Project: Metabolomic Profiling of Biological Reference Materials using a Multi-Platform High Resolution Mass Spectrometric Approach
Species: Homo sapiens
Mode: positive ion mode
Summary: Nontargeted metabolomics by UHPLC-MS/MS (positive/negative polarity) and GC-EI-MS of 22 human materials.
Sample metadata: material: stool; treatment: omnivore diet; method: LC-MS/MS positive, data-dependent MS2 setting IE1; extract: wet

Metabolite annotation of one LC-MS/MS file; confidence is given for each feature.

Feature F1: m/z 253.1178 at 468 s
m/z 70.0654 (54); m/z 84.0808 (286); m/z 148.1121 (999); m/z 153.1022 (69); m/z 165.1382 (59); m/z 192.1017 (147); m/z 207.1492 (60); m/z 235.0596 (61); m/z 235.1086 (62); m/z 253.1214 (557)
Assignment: Composition C12H17N2O4+; not identified further.

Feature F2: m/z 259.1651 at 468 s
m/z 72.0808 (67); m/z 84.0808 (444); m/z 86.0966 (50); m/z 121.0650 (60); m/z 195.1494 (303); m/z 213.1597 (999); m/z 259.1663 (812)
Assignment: C12H23N2O4+; most likely C12H22N2O4 as [M+H]+. No structure assigned.

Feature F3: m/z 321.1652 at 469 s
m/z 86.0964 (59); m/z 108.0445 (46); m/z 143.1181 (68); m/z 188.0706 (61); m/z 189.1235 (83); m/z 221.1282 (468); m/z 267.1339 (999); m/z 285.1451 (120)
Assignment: Ion formula probably C13H25N2O7+.

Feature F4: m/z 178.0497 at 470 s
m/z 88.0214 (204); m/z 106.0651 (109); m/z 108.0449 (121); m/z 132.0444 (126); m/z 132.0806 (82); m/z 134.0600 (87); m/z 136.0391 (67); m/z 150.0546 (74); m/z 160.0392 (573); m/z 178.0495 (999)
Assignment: Composition C9H8NO3+; not identified further. May be an in-source fragment.

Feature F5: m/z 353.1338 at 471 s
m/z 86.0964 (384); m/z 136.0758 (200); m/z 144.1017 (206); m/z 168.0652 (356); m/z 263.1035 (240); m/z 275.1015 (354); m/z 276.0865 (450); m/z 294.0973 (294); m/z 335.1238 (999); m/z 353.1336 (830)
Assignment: Composition C16H21N2O7+; not identified further. Class: Carboxylic acids and derivatives.

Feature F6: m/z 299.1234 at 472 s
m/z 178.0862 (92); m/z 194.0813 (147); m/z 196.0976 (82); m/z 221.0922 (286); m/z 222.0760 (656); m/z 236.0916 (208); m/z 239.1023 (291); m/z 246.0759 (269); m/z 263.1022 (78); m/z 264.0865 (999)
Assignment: Composition C13H19N2O6+; not identified further.

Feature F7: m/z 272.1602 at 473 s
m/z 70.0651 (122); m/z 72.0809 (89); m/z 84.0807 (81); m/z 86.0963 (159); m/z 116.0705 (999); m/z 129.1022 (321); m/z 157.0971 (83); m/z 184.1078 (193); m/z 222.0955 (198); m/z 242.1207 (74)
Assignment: C12H22N3O4+; most likely C12H21N3O4 as [M+H]+. No structure assigned.
Chance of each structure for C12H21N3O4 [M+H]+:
0.08 Val-Gly-Pro, CC(C)C(N)C(=O)NCC(=O)N1CCCC1C(=O)O
0.08 Gly-Val-Pro, CC(C)C(NC(=O)CN)C(=O)N1CCCC1C(=O)O
0.84 none of these

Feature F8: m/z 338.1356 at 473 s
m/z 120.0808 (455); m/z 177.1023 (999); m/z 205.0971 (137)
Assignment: C15H20N3O6+; most likely C15H19N3O6 as [M+H]+. No structure assigned.
Chance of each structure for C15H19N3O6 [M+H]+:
0.49 Gly-Phe-Asp, NCC(=O)NC(Cc1ccccc1)C(=O)NC(CC(=O)O)C(=O)O
0.51 none of these

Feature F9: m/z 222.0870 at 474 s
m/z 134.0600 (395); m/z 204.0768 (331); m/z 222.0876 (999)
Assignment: Composition C10H12N3O3+; not identified further.

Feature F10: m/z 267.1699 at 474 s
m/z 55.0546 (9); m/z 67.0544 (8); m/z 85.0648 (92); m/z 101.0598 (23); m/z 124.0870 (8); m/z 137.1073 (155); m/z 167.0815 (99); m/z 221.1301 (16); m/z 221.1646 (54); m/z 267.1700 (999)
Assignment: C14H23N2O3+; most likely C14H22N2O3 as [M+H]+. No structure assigned.
Chance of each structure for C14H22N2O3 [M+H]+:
0.22 Bucolome, CCCCC1C(=O)NC(=O)N(C2CCCCC2)C1=O
0.78 none of these

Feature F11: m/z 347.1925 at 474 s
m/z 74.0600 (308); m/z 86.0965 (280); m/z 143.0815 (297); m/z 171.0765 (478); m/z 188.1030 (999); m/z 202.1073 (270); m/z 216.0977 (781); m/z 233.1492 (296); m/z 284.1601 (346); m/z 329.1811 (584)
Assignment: C14H27N4O6+; most likely C14H26N4O6 as [M+H]+. No structure assigned.

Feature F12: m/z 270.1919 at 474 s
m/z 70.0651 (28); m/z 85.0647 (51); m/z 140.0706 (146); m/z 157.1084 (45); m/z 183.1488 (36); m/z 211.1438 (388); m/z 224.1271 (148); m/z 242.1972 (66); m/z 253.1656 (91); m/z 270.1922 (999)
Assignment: C12H24N5O2+; most likely C12H23N5O2 as [M+H]+. No structure assigned.
Chance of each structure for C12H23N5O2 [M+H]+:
0.45 cyclo(L-Leu-Arg), CC(C)CC1NC(=O)C(CCCNC(=N)N)NC1=O
0.04 CCC(C)C1NC(=O)C(CCCNC(=N)N)NC1=O (in silico)
0.51 none of these

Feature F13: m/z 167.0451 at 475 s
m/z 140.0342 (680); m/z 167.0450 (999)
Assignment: C7H7N2O3+; most likely C7H6N2O3 as [M+H]+. No structure assigned.
Chance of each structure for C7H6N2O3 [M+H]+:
0.09 2-carbamoylpyridine-4-carboxylic acid, NC(=O)c1cc(C(=O)O)ccn1
0.06 6-carbamoylpyridine-2-carboxylic acid, NC(=O)c1cccc(C(=O)O)n1
0.85 none of these

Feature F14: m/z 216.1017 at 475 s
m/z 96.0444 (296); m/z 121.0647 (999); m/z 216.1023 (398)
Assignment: C13H14NO2+; most likely C13H13NO2 as [M+H]+. No structure assigned.

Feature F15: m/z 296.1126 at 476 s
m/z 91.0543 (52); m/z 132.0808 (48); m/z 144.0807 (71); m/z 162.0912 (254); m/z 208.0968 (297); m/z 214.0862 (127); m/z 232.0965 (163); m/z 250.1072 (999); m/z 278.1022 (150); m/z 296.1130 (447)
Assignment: C14H18NO6+; most likely C14H17NO6 as [M+H]+. No structure assigned. Class: Carboxylic acids and derivatives.

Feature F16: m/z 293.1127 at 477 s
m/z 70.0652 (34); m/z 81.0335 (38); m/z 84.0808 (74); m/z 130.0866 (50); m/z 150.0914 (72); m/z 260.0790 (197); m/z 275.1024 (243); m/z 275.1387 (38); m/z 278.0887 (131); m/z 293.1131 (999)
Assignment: C14H17N2O5+; most likely C14H16N2O5 as [M+H]+. No structure assigned.

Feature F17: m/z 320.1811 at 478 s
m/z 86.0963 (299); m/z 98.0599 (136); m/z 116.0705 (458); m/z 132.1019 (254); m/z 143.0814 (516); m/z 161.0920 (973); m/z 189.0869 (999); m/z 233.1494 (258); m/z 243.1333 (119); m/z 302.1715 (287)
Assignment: C13H26N3O6+; most likely C13H25N3O6 as [M+H]+. No structure assigned.

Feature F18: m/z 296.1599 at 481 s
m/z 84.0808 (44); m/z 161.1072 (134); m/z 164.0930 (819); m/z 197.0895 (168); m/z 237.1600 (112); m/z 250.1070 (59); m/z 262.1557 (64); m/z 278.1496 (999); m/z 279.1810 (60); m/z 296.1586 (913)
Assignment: Composition C14H22N3O4+; not identified further. Another ion of the same compound would help confirm this.

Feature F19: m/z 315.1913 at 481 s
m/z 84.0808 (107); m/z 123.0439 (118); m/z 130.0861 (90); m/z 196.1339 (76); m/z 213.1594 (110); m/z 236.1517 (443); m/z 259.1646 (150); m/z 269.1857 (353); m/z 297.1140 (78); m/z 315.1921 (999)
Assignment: Ion formula probably C15H27N2O5+.

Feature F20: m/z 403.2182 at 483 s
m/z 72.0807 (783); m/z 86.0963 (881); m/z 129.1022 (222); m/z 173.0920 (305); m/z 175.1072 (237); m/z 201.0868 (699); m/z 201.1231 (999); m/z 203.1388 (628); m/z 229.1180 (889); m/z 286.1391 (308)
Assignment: C17H31N4O7+; most likely C17H30N4O7 as [M+H]+. No structure assigned.

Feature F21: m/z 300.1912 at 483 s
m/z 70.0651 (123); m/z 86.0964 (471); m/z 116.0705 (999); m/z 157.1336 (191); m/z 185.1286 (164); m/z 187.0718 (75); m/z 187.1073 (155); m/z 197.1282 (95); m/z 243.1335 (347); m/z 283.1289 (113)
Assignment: C14H26N3O4+; most likely C14H25N3O4 as [M+H]+. No structure assigned.
Chance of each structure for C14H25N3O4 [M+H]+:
0.11 Ala-Ile-Pro, CCC(C)C(NC(=O)C(C)N)C(=O)N1CCCC1C(=O)O
0.09 Ala-Leu-Pro, CC(C)CC(NC(=O)C(C)N)C(=O)N1CCCC1C(=O)O
0.80 none of these

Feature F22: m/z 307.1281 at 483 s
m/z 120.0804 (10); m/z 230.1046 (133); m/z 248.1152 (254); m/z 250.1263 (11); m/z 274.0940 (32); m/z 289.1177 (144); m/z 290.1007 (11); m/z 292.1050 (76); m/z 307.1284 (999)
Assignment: Ion formula probably C15H19N2O5+.

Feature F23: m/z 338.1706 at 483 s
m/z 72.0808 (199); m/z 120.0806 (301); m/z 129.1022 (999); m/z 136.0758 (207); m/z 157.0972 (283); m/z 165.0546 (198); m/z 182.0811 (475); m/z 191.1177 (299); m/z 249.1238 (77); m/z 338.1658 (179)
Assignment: C16H24N3O5+; most likely C16H23N3O5 as [M+H]+. No structure assigned.
Chance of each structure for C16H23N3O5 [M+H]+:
0.19 Gly-Val-Tyr, CC(C)C(NC(=O)CN)C(=O)NC(Cc1ccc(O)cc1)C(=O)O
0.04 Val-Gly-Tyr, CC(C)C(N)C(=O)NCC(=O)NC(Cc1ccc(O)cc1)C(=O)O
0.77 none of these

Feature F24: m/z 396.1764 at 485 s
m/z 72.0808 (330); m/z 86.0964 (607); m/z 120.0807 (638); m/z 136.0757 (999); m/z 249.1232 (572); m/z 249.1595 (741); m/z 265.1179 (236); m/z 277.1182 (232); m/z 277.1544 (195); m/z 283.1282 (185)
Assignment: C18H26N3O7+; most likely C18H25N3O7 as [M+H]+. No structure assigned.
Chance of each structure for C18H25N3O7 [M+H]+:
0.49 Val-Asp-Tyr, CC(C)C(N)C(=O)NC(CC(=O)O)C(=O)NC(Cc1ccc(O)cc1)C(=O)O
0.51 none of these

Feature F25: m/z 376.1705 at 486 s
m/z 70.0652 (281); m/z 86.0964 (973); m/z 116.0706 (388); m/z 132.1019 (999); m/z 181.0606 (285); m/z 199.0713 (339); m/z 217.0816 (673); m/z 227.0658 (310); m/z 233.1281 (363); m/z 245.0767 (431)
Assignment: C15H26N3O8+; most likely C15H25N3O8 as [M+H]+. No structure assigned. Class: Polypeptides.

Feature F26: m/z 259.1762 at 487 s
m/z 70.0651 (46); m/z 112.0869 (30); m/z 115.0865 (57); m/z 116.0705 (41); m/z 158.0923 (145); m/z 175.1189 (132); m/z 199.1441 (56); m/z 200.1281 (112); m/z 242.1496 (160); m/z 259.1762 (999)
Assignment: [M+H]+, C11H22N4O3, CCCCC(=O)NC(CCCNC(=N)N)C(=O)O, Arg-C5:0 [level 2] Stereochemistry is not determined.

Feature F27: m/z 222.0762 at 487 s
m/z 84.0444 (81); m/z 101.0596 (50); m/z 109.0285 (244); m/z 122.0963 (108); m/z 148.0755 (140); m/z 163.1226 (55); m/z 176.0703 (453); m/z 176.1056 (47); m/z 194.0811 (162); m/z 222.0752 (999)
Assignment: Composition C11H12NO4+; not identified further.

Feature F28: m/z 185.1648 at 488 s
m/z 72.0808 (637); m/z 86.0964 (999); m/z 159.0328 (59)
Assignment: Composition C10H21N2O+; not identified further. Class: Carboxylic acids and derivatives.

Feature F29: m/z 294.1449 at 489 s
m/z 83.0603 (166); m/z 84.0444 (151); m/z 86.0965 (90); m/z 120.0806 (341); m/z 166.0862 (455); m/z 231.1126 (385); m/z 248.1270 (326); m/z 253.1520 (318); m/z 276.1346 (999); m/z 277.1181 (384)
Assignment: C14H20N3O4+; most likely C14H19N3O4 as [M+H]+. No structure assigned.
Chance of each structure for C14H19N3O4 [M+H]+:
0.49 Gln-Phe, NC(=O)CCC(N)C(=O)NC(Cc1ccccc1)C(=O)O
0.51 none of these

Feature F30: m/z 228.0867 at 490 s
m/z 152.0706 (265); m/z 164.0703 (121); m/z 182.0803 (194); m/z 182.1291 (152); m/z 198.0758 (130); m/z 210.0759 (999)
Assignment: C10H14NO5+; most likely C10H13NO5 as [M+H]+. No structure assigned.

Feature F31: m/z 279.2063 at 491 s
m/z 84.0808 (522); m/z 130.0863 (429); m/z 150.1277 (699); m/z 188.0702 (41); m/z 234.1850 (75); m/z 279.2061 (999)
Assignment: Composition C16H27N2O2+; not identified further. Class: Carboxylic acids and derivatives.

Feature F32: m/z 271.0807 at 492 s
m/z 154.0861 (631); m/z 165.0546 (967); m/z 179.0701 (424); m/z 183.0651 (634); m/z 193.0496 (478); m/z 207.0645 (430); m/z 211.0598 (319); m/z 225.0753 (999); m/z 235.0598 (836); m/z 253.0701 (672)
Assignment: C12H15O7+ fits the precursor and fragments; [M+H]+ of C12H14O7. Structure not assigned.

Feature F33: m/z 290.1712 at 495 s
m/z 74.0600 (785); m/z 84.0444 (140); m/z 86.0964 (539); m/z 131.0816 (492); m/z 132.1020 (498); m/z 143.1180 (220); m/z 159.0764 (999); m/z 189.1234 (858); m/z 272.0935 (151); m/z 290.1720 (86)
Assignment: C12H24N3O5+; most likely C12H23N3O5 as [M+H]+. No structure assigned.
Chance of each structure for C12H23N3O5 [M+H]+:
0.29 Thr-Gly-Leu, CC(C)CC(NC(=O)CNC(=O)C(N)C(C)O)C(=O)O
0.13 Thr-Gly-Ile, CCC(C)C(NC(=O)CNC(=O)C(N)C(C)O)C(=O)O
0.58 none of these

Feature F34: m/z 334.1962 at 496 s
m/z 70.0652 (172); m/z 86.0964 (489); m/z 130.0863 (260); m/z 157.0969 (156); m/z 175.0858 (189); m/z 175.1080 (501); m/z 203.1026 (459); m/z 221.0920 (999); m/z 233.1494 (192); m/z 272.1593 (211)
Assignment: C14H28N3O6+; most likely C14H27N3O6 as [M+H]+. No structure assigned.

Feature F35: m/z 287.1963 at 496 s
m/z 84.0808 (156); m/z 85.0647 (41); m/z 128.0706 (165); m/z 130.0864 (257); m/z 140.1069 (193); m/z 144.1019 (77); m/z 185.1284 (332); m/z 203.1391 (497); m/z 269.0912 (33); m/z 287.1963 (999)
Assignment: C14H27N2O4+; most likely C14H26N2O4 as [M+H]+. No structure assigned.

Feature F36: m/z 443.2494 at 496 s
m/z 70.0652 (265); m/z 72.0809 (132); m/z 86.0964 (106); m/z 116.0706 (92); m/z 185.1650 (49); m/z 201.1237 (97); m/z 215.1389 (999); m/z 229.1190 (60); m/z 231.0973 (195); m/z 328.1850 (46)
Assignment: C20H35N4O7+; most likely C20H34N4O7 as [M+H]+. No structure assigned.

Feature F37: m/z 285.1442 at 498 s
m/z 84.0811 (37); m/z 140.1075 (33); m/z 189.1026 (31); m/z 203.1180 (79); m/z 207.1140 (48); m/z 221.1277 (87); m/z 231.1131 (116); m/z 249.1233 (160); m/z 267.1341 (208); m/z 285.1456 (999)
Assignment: C13H21N2O5+; most likely C13H20N2O5 as [M+H]+. No structure assigned.

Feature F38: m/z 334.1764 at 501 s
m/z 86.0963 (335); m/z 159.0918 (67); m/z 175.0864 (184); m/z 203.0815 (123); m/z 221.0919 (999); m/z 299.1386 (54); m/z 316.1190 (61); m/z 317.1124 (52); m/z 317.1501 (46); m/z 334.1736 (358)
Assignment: C17H24N3O4+; most likely C17H23N3O4 as [M+H]+. No structure assigned.
Chance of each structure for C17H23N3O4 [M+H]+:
0.11 CC(C)CC(N)C(=O)NC(CC1C(=O)Nc2ccccc21)C(=O)O (in silico)
0.89 none of these
